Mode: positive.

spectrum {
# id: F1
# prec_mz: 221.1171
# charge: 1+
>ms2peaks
	221.115 1000 C13H17O3+ (precursor)
	165.054 300 C9H9O3+
	179.106 248 C11H15O2+
	203.105 120 C13H15O2+
	161.095 95 C11H13O+
	175.111 84 C12H15O+
	147.080 52 C10H11O+
	193.121 50 C12H17O2+
	203.069 41
	161.059 40 C10H9O2+
}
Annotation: Composition C13H17O3+; not identified further. RT 94 s.

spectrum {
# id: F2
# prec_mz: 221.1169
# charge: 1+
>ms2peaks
	221.115 1000 C13H17O3+ (precursor)
	179.106 254 C11H15O2+
	165.054 228 C9H9O3+
	203.106 145 C13H15O2+
	161.095 108 C11H13O+
	175.111 100 C12H15O+
	203.070 63
	175.075 60 C11H11O2+
	193.121 51 C12H17O2+
	161.059 45 C10H9O2+
}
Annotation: Composition C13H17O3+; not identified further. RT 97 s.

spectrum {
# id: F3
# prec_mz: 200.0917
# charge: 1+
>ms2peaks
	154.085 1000 C8H12NO2+
	126.091 362 C7H12NO+
	194.942 139
	200.092 138 C9H14NO4+ (precursor)
	114.054 25
	182.079 24
	87.043 23
	86.059 19
	130.095 13
	89.971 11
}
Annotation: Composition C9H14NO4+; not identified further. Class: Carboxylic acids and derivatives. RT 99 s.

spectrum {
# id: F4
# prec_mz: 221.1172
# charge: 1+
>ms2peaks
	221.115 1000 C13H17O3+ (precursor)
	179.106 253 C11H15O2+
	165.054 216 C9H9O3+
	203.106 144 C13H15O2+
	161.095 92 C11H13O+
	175.111 68 C12H15O+
	193.085 64 C11H13O3+
	203.069 45
	175.074 40 C11H11O2+
	137.059 39 C8H9O2+
}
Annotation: Composition C13H17O3+; not identified further. RT 108 s.

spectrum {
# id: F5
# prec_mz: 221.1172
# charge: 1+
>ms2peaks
	221.115 1000 C13H17O3+ (precursor)
	179.106 271 C11H15O2+
	165.054 266 C9H9O3+
	203.105 144 C13H15O2+
	175.111 103 C12H15O+
	161.095 100 C11H13O+
	203.070 69
	161.059 52 C10H9O2+
	193.122 49 C12H17O2+
	175.074 49 C11H11O2+
}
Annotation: Composition C13H17O3+; not identified further. RT 109 s.

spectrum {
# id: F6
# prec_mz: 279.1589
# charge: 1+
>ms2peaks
	261.148 1000 C16H21O3+
	219.138 908 C14H19O2+
	233.115 886 C14H17O3+
	191.105 882 C12H15O2+
	219.100 852 C13H15O3+
	243.137 829 C16H19O2+
	261.111 820
	233.152 778 C15H21O2+
	149.022 727 C8H5O3+
	173.096 619 C12H13O+
}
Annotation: Composition C16H23O4+; not identified further. RT 110 s.

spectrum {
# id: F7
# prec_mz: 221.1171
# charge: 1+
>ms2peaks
	221.115 1000 C13H17O3+ (precursor)
	179.106 200 C11H15O2+
	165.054 197 C9H9O3+
	203.105 140 C13H15O2+
	175.111 92 C12H15O+
	161.096 72 C11H13O+
	133.101 55 C10H13+
	203.070 52
	203.142 46
	161.059 38 C10H9O2+
}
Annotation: Composition C13H17O3+; not identified further. RT 120 s.

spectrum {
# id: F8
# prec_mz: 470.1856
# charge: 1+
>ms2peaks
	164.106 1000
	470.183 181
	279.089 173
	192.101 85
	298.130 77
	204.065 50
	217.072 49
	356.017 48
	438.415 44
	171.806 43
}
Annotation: Not annotated. RT 122 s.

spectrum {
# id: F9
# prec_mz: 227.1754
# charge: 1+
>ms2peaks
	227.175 1000 C12H23N2O2+ (precursor)
	209.164 223 C12H21N2O+
	100.111 132 C6H14N+
	114.091 32 C6H12NO+
	199.112 25
	96.080 24 C6H10N+
	115.037 19
	195.064 13
	83.085 10 C6H11+
	157.100 10
}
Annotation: Ion C12H23N2O2+, likely [M+H]+ of C12H22N2O2; structure open. RT 137 s.
Possible structures for C12H22N2O2 [M+H]+ (probability): 1,8-diazacyclotetradeca-7,14-diene-7,14-diol, OC1=NCCCCCC(O)=NCCCCC1: 24%; 1,8-diazacyclotetradecane-2,7-dione, O=C1CCCCC(=O)NCCCCCCN1: 11%; 6-(3,4,5,6-tetrahydro-2H-azepin-7-ylamino)hexanoic acid, O=C(O)CCCCCNC1=NCCCCC1: 6%; not listed: 59%

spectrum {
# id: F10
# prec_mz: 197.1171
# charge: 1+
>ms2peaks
	197.116 1000 C11H17O3+ (precursor)
	179.106 628 C11H15O2+
	135.116 218 C10H15+
	161.095 122 C11H13O+
	107.085 76 C8H11+
	137.058 65 C8H9O2+
	151.111 60 C10H15O+
	137.095 55 C9H13O+
	133.100 51 C10H13+
	165.054 36
}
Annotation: C11H16O3, [M+H]+: Loliolide or an isomer (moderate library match). C1C(O)CC(C)(C)C2=CC(=O)OC12C. (Organoheterocyclic compounds > Benzofurans). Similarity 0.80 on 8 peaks. RT 172 s.

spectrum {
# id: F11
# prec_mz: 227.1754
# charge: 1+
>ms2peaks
	227.175 1000 C12H23N2O2+ (precursor)
	209.164 189 C12H21N2O+
	100.112 121 C6H14N+
	114.091 23 C6H12NO+
	199.111 18
	115.036 14
	96.080 11 C6H10N+
	209.117 11
	121.856 9
	79.912 8
}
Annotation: Composition C12H23N2O2+; not identified further. RT 174 s.

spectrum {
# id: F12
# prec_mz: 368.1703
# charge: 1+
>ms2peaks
	350.158 1000 C18H24NO6+
	164.106 836 C10H14NO+
	159.064 808 C7H11O4+
	368.169 593 C18H26NO7+ (precursor)
	304.116 447 C16H18NO5+
	318.131 239 C17H20NO5+
	272.091 214 C15H14NO4+
	262.106 151 C14H16NO4+
	322.162 112 C17H24NO5+
	338.829 81
}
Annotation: Ion C18H26NO7+, likely [M+H]+ of C18H25NO7; structure open. RT 185 s.

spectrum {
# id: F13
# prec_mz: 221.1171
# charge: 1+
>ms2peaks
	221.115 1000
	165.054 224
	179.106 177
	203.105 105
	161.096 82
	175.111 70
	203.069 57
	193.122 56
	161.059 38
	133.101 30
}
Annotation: No confident match or formula. RT 197 s.

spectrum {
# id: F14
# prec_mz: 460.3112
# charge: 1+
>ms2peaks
	133.085 1000 C6H13O3+
	89.059 668 C4H9O2+
	177.112 197 C8H17O4+
	169.104 91
	372.698 65
	65.970 64
	97.899 64
	251.779 62
	205.016 57
	95.922 53
}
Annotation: Ion C20H46NO10+, likely [M+NH4]+ of C20H42O10; structure open. Class: Organooxygen compounds. RT 209 s.
Possible structures for C20H42O10 [M+NH4]+ (probability): OCCOCCOCCOCCOCCCCOCCOCCOCCOCCO: 48%; PEG-10EO, CCOCCOCCOCCOCCOCCOCCOCCOCCOCCO: 8%; not listed: 44%

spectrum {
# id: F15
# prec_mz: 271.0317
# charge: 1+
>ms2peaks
	156.011 1000 C6H6NO2S+ from *S(=O)(=O)c1ccc(N)cc1
	271.031 119 C9H11N4O2S2+ (precursor)
	108.044 116 C6H6NO+
	116.027 33
	174.021 23
	156.034 14
}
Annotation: sulfamethizole, Cc1nnc(NS(=O)(=O)c2ccc(N)cc2)s1; C9H10N4O2S2, [M+H]+. No standard was run. Class: Benzene and substituted derivatives. RT 226 s.
Possible structures for C9H10N4O2S2 [M+H]+ (probability): sulfamethizole, Cc1nnc(NS(=O)(=O)c2ccc(N)cc2)s1: 93%; not listed: 7%

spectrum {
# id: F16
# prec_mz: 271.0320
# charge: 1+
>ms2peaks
	156.011 1000 C6H6NO2S+ from *S(=O)(=O)c1ccc(N)cc1
	271.030 110 C9H11N4O2S2+ (precursor)
	108.044 105 C6H6NO+
	116.027 38
	174.021 19
}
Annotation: sulfamethizole, Cc1nnc(NS(=O)(=O)c2ccc(N)cc2)s1; C9H10N4O2S2, [M+H]+. No standard was run. Class: Benzene and substituted derivatives. RT 238 s.
Possible structures for C9H10N4O2S2 [M+H]+ (probability): sulfamethizole, Cc1nnc(NS(=O)(=O)c2ccc(N)cc2)s1: 93%; not listed: 7%

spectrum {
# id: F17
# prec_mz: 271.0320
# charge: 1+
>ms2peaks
	156.011 1000 C6H6NO2S+ from *S(=O)(=O)c1ccc(N)cc1
	271.031 129 C9H11N4O2S2+ (precursor)
	108.044 105 C6H6NO+
	116.028 24
	174.023 16
	232.158 14
	253.123 13
	248.199 10
	238.883 10
}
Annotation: sulfamethizole, Cc1nnc(NS(=O)(=O)c2ccc(N)cc2)s1; C9H10N4O2S2, [M+H]+. No standard was run. Class: Benzene and substituted derivatives. RT 240 s.
Possible structures for C9H10N4O2S2 [M+H]+ (probability): sulfamethizole, Cc1nnc(NS(=O)(=O)c2ccc(N)cc2)s1: 92%; not listed: 8%

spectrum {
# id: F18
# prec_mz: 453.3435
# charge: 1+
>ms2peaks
	453.342 1000 C24H45N4O4+ (precursor)
	435.332 481 C24H43N4O3+
	336.226 136 C18H30N3O3+
	209.164 116 C12H21N2O+
	210.147 86
	117.011 46
	225.756 45
	336.840 44
	90.883 43
	83.095 41
}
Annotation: Ion C24H45N4O4+, likely [M+H]+ of C24H44N4O4; structure open. Class: Lactams. RT 251 s.
Possible structures for C24H44N4O4 [M+H]+ (probability): O=C1CCCCC(=O)NCCCCCCNC(=O)CCCCC(=O)NCCCCCCN1: 45%; not listed: 55%

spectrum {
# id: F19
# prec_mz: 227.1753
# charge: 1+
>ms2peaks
	227.175 1000 C12H23N2O2+ (precursor)
	209.164 185 C12H21N2O+
	100.111 129 C6H14N+
	114.091 25 C6H12NO+
	96.080 17 C6H10N+
	117.088 14
	199.111 11
	161.065 10
	185.094 10
	167.069 8
}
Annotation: Composition C12H23N2O2+; not identified further. RT 262 s.

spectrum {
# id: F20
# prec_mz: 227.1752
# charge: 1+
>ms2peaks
	227.175 1000 C12H23N2O2+ (precursor)
	209.164 218 C12H21N2O+
	100.111 129 C6H14N+
	114.091 31 C6H12NO+
	199.112 14
	96.080 11 C6H10N+
	120.848 11
	157.101 10
	63.907 9
	70.007 9
}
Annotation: Ion C12H23N2O2+, likely [M+H]+ of C12H22N2O2; structure open. RT 264 s.
Possible structures for C12H22N2O2 [M+H]+ (probability): 1,8-diazacyclotetradeca-7,14-diene-7,14-diol, OC1=NCCCCCC(O)=NCCCCC1: 25%; 1,8-diazacyclotetradecane-2,7-dione, O=C1CCCCC(=O)NCCCCCCN1: 11%; 6-(3,4,5,6-tetrahydro-2H-azepin-7-ylamino)hexanoic acid, O=C(O)CCCCCNC1=NCCCCC1: 6%; not listed: 58%

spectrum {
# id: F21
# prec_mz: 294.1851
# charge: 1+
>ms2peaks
	276.173 1000 C20H22N+
	231.116 210 C18H15+
	294.184 177 C20H24NO+ (precursor)
	191.085 33
	216.092 21
	233.132 18
	205.100 18
	58.065 16
	84.080 15
}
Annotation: Ion C20H24NO+, likely [M+H]+ of C20H23NO; structure open. Class: Dibenzocycloheptenes. RT 269 s.
Possible structures for C20H23NO [M+H]+ (probability): E-10-Hydroxyamitriptyline, CN(C)CCC=C1c2ccccc2CC(O)c2ccccc21: 49%; CN(C)CCCC1(O)c2ccccc2C=Cc2ccccc21: 15%; CN(C)CCCC1(O)C=c2ccccc2=Cc2ccccc21: 10%; not listed: 26%

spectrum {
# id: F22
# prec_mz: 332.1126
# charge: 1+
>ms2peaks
	332.111 1000 C17H18NO6+ (precursor)
	290.101 365 C15H16NO5+
	194.117 222
	273.098 129 C15H15NO4+•
	272.091 103 C15H14NO4+
	170.080 79 C8H12NO3+
	201.114 63 C13H15NO+•
	255.088 30
	245.104 30
	162.090 24 C10H12NO+
}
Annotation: Tentative composition C17H18NO6+. RT 281 s.

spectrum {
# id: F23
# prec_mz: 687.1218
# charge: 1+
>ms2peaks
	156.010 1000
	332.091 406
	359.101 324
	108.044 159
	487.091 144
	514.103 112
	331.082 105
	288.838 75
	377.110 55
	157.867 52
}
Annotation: No confident match or formula. RT 291 s.

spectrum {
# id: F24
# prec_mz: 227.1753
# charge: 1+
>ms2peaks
	227.174 1000 C12H23N2O2+ (precursor)
	209.164 208 C12H21N2O+
	100.111 113 C6H14N+
	114.091 30 C6H12NO+
	96.080 19 C6H10N+
	130.896 11
	188.958 10
	181.084 10
	56.963 10
}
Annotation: Composition C12H23N2O2+; not identified further. RT 295 s.

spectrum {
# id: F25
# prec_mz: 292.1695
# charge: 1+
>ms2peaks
	292.168 1000 C20H22NO+ (precursor)
	229.100 185 C18H13+
	247.110 151 C18H15O+
	219.116 122 C17H15+
	84.080 107 C5H10N+
	274.158 70 C20H20N+
	91.054 25 C7H7+
	58.065 14 C3H8N+
	162.876 11
	203.085 11 C16H11+
}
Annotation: Ion C20H22NO+, likely [M+H]+ of C20H21NO; structure open. Class: Dibenzocycloheptenes. RT 309 s.
Possible structures for C20H21NO [M+H]+ (probability): CN(C)CCC=C1c2ccccc2C2OC2c2ccccc21: 24%; CN(C)CCC=C1c2ccccc2CC(=O)c2ccccc21 (in silico): 14%; not listed: 62%

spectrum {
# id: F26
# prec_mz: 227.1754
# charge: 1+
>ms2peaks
	227.174 1000 C12H23N2O2+ (precursor)
	209.164 192 C12H21N2O+
	100.111 128 C6H14N+
	114.091 25 C6H12NO+
	96.080 21 C6H10N+
	66.906 11
	197.222 10
	146.027 10
	122.081 10
	102.119 9
}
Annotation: Composition C12H23N2O2+; not identified further. RT 313 s.

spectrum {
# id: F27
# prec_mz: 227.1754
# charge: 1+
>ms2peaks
	227.174 1000 C12H23N2O2+ (precursor)
	209.164 228 C12H21N2O+
	100.111 133 C6H14N+
	114.091 23 C6H12NO+
	96.080 20 C6H10N+
	73.906 11
	52.019 10
	168.019 9
}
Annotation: Ion C12H23N2O2+, likely [M+H]+ of C12H22N2O2; structure open. RT 315 s.
Possible structures for C12H22N2O2 [M+H]+ (probability): 1,8-diazacyclotetradeca-7,14-diene-7,14-diol, OC1=NCCCCCC(O)=NCCCCC1: 25%; 1,8-diazacyclotetradecane-2,7-dione, O=C1CCCCC(=O)NCCCCCCN1: 11%; 6-(3,4,5,6-tetrahydro-2H-azepin-7-ylamino)hexanoic acid, O=C(O)CCCCCNC1=NCCCCC1: 6%; not listed: 58%

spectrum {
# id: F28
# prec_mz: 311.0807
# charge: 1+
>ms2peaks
	311.080 1000 C12H15N4O4S+ (precursor)
	156.011 606 C6H6NO2S+ from *S(=O)(=O)c1ccc(N)cc1
	156.076 568 C6H10N3O2+ from *Nc1cc(OC)nc(OC)n1
	245.103 176 C12H13N4O2+
	218.022 99 C6H8N3O4S+ from *S(=O)(=O)Nc1cc(OC)nc(OC)n1
	108.044 89 C6H6NO+
	155.069 35
	157.014 35
	157.080 29
	246.106 23
}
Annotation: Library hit: Sulfadimethoxine; C12H14N4O4S; [M+H]+; COc1cc(NS(=O)(=O)c2ccc(N)cc2)nc(OC)n1. Isomers are not excluded. Compound class: Benzenoids / Benzene and substituted derivatives. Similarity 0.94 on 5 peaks. RT 318 s.

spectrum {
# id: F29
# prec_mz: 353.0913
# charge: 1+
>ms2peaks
	353.090 1000 C14H17N4O5S+ (precursor)
	198.021 141 C8H8NO3S+ from *S(=O)(=O)c1ccc(NC(C)=O)cc1
	156.076 139 C6H10N3O2+ from *Nc1nc(OC)cc(OC)n1
	287.112 106 C14H15N4O3+
	155.068 76 C6H9N3O2+•
	218.021 36
	321.063 33 C13H13N4O4S+
	134.060 31 C8H8NO+ from *c1ccc(NC(C)=O)cc1
	108.045 19 C6H6NO+
	257.102 18 C13H13N4O2+
}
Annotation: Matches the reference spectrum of N4-Acetylsulfadimethoxine. Formula C14H16N4O5S, ion [M+H]+, structure COc1cc(OC)nc(NS(=O)(=O)c2ccc(NC(C)=O)cc2)n1. No standard was run, so an isomer is possible. (Benzenoids / Benzene and substituted derivatives). RT 325 s.

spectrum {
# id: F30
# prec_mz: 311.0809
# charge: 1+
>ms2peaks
	311.080 1000 C12H15N4O4S+ (precursor)
	156.011 400 C6H6NO2S+ from *S(=O)(=O)c1ccc(N)cc1
	156.076 363 C6H10N3O2+ from *Nc1cc(OC)nc(OC)n1
	245.102 150 C12H13N4O2+
	218.022 79 C6H8N3O4S+ from *S(=O)(=O)Nc1cc(OC)nc(OC)n1
	108.044 48 C6H6NO+
	155.068 22
	236.033 16
	174.021 8
	247.117 7 C12H15N4O2+
}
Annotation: Level 2: Sulfadimethoxine | C12H14N4O4S | [M+H]+ | COc1cc(NS(=O)(=O)c2ccc(N)cc2)nc(OC)n1 Regioisomers cannot be ruled out by MS2. (Benzenoids > Benzene and substituted derivatives). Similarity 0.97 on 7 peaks. RT 328 s.

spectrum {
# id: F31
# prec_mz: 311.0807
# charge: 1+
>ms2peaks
	311.080 1000 C12H15N4O4S+ (precursor)
	156.011 387 C6H6NO2S+ from *S(=O)(=O)c1ccc(N)cc1
	156.076 363 C6H10N3O2+ from *Nc1cc(OC)nc(OC)n1
	245.102 147 C12H13N4O2+
	218.022 77 C6H8N3O4S+ from *S(=O)(=O)Nc1cc(OC)nc(OC)n1
	108.044 46 C6H6NO+
	155.068 23
	236.032 17
	174.021 7
}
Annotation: [M+H]+ of Sulfadimethoxine (C12H14N4O4S); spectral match. COc1cc(NS(=O)(=O)c2ccc(N)cc2)nc(OC)n1. (Benzenoids > Benzene and substituted derivatives). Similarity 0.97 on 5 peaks. RT 330 s.

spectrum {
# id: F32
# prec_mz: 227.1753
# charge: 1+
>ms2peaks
	227.175 1000 C12H23N2O2+ (precursor)
	209.164 192 C12H21N2O+
	100.111 107 C6H14N+
	114.091 28 C6H12NO+
	199.112 14
	167.070 11
	161.976 11
	96.081 10 C6H10N+
	86.919 10
	113.981 8
}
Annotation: Ion C12H23N2O2+, likely [M+H]+ of C12H22N2O2; structure open. RT 331 s.
Possible structures for C12H22N2O2 [M+H]+ (probability): 1,8-diazacyclotetradeca-7,14-diene-7,14-diol, OC1=NCCCCCC(O)=NCCCCC1: 25%; 1,8-diazacyclotetradecane-2,7-dione, O=C1CCCCC(=O)NCCCCCCN1: 11%; 6-(3,4,5,6-tetrahydro-2H-azepin-7-ylamino)hexanoic acid, O=C(O)CCCCCNC1=NCCCCC1: 6%; not listed: 58%

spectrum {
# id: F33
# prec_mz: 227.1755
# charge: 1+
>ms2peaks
	227.175 1000 C12H23N2O2+ (precursor)
	209.164 218 C12H21N2O+
	100.111 128 C6H14N+
	114.092 26 C6H12NO+
	149.992 18
	151.110 14 C10H15O+
	102.953 11
	96.080 10 C6H10N+
	223.814 10
	65.992 9
}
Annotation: Ion C12H23N2O2+, likely [M+H]+ of C12H22N2O2; structure open. RT 333 s.
Possible structures for C12H22N2O2 [M+H]+ (probability): 1,8-diazacyclotetradeca-7,14-diene-7,14-diol, OC1=NCCCCCC(O)=NCCCCC1: 24%; 1,8-diazacyclotetradecane-2,7-dione, O=C1CCCCC(=O)NCCCCCCN1: 11%; 6-(3,4,5,6-tetrahydro-2H-azepin-7-ylamino)hexanoic acid, O=C(O)CCCCCNC1=NCCCCC1: 6%; not listed: 59%

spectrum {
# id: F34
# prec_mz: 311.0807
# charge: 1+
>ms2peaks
	311.080 1000 C12H15N4O4S+ (precursor)
	156.011 393 C6H6NO2S+ from *S(=O)(=O)c1ccc(N)cc1
	156.076 370 C6H10N3O2+ from *Nc1cc(OC)nc(OC)n1
	245.102 167 C12H13N4O2+
	218.022 82 C6H8N3O4S+ from *S(=O)(=O)Nc1cc(OC)nc(OC)n1
	108.044 43 C6H6NO+
	155.068 26
	236.033 16
	237.110 9
	82.944 7
}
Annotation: [M+H]+ of Sulfadimethoxine (C12H14N4O4S); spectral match. COc1cc(NS(=O)(=O)c2ccc(N)cc2)nc(OC)n1 Stereochemistry is not determined. (Benzene and substituted derivatives). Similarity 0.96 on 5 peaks. RT 341 s.

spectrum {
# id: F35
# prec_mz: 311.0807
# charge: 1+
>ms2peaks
	311.079 1000 C12H15N4O4S+ (precursor)
	156.011 418 C6H6NO2S+ from *S(=O)(=O)c1ccc(N)cc1
	156.076 371 C6H10N3O2+ from *Nc1cc(OC)nc(OC)n1
	245.102 152 C12H13N4O2+
	218.022 65 C6H8N3O4S+ from *S(=O)(=O)Nc1cc(OC)nc(OC)n1
	108.044 47 C6H6NO+
	155.068 23
	236.034 18
	80.947 14
	237.112 9
}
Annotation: Sulfadimethoxine, C12H14N4O4S, [M+H]+, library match (level 2). SMILES COc1cc(NS(=O)(=O)c2ccc(N)cc2)nc(OC)n1. Belongs to Benzenoids / Benzene and substituted derivatives. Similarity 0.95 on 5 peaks. RT 343 s.

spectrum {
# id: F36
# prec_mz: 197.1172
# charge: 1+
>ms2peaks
	197.116 1000 C11H17O3+ (precursor)
	179.106 545 C11H15O2+
	135.116 211 C10H15+
	161.095 113 C11H13O+
	133.101 59 C10H13+
	151.111 54 C10H15O+
	137.059 52 C8H9O2+
	137.095 48 C9H13O+
	113.060 30 C6H9O2+
	151.075 29 C9H11O2+
}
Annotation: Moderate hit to Loliolide, C1(C)(C)CC(O)CC2(C)OC(=O)C=C12; C11H16O3 as [M+H]+. The formula is firmer than the structure. Compound class: Organoheterocyclic compounds / Benzofurans. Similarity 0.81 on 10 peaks. RT 344 s.

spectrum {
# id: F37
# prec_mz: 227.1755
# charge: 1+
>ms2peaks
	227.174 1000 C12H23N2O2+ (precursor)
	209.164 213 C12H21N2O+
	100.111 119 C6H14N+
	114.091 19 C6H12NO+
	96.081 18 C6H10N+
	167.069 15
	79.913 14
	171.117 14
	111.841 10
	142.183 10
}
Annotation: Ion C12H23N2O2+, likely [M+H]+ of C12H22N2O2; structure open. RT 349 s.
Possible structures for C12H22N2O2 [M+H]+ (probability): 1,8-diazacyclotetradeca-7,14-diene-7,14-diol, OC1=NCCCCCC(O)=NCCCCC1: 24%; 1,8-diazacyclotetradecane-2,7-dione, O=C1CCCCC(=O)NCCCCCCN1: 11%; 6-(3,4,5,6-tetrahydro-2H-azepin-7-ylamino)hexanoic acid, O=C(O)CCCCCNC1=NCCCCC1: 6%; not listed: 59%

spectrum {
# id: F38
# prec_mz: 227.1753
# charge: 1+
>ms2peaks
	227.174 1000 C12H23N2O2+ (precursor)
	209.164 207 C12H21N2O+
	100.111 109 C6H14N+
	114.091 28 C6H12NO+
	199.110 21
	96.080 19 C6H10N+
	199.053 11
	143.107 11
	65.061 9
	77.057 9
}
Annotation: Ion C12H23N2O2+, likely [M+H]+ of C12H22N2O2; structure open. RT 351 s.
Possible structures for C12H22N2O2 [M+H]+ (probability): 1,8-diazacyclotetradeca-7,14-diene-7,14-diol, OC1=NCCCCCC(O)=NCCCCC1: 24%; 1,8-diazacyclotetradecane-2,7-dione, O=C1CCCCC(=O)NCCCCCCN1: 11%; 6-(3,4,5,6-tetrahydro-2H-azepin-7-ylamino)hexanoic acid, O=C(O)CCCCCNC1=NCCCCC1: 6%; not listed: 59%

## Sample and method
Acquired on: LTQ Orbitrap Elite
Run type: pooled QC
Data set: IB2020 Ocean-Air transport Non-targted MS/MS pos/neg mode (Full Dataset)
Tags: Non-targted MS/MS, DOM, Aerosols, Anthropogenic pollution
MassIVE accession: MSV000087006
